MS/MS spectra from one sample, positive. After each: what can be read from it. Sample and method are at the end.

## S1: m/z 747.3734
86.0983 4
116.0722 7 C5H10NO2+
136.0747 5 C8H10NO+
147.0753 3
183.1527 2
233.1287 100 C13H17N2O2+
234.1327 11
261.1229 54 C14H17N2O3+
262.1274 10
279.1344 9
344.1942 5
346.2158 2
372.1874 11
374.2069 3
376.1868 28
377.1905 5
441.2500 2
469.2442 9
489.2754 2
604.3049 3
632.3095 3
Call: C39H51N6O9+; most likely C39H50N6O9 as [M+H]+. No structure assigned. Class: Polypeptides. RT = 4.2 min

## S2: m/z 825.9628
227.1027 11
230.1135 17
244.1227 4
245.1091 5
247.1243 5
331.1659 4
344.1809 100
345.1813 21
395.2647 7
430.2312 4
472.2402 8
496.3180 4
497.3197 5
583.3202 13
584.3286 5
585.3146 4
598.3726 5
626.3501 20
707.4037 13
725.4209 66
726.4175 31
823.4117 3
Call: Unassigned. RT = 4.2 min

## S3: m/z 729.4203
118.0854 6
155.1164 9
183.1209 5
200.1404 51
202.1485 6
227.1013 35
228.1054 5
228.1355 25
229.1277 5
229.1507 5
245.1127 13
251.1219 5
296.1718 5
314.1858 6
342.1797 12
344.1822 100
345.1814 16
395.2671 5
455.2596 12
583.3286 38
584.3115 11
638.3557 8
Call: No confident match or formula. RT = 4.5 min

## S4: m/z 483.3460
107.0847 9 C8H11+
133.1030 9
158.0808 14 C7H12NO3+
185.1326 13 C14H17+
187.1506 10
199.1481 18 C15H19+
209.1326 22 C16H17+
210.1326 10
211.1456 13
213.1613 19
225.1608 9 C12H21N2O2+
227.1442 24 C16H19O+
227.1798 17 C17H23+
243.1719 9
295.2082 8 C14H31O6+ (loss of C12H16N2)
304.1856 9
319.2394 30
337.2513 77
338.2541 18
412.2859 100 C26H38NO3+ (loss of H9NO3)
413.2860 20 C23H41O6+ (loss of C3H6N2)
430.2944 16 C26H40NO4+ (loss of 2 H2O + NH3)
Call: [M+NH4]+ of C26H43NO6. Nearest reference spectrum glycocholic acid, CC(CCC(=O)NCC(=O)O)C1CCC2C3C(O)CC4CC(O)CCC4(C)C3CC(O)C12C; the fit is partial, so an isomer is as likely. (Lipids and lipid-like molecules > Steroids and steroid derivatives). RT = 4.8 min

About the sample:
Instrument: maXis
Sample: time: 0 h; treatment: Glycocholic acid; setting: bioreactor
Dataset: Bile Acid Bioreactor Samples
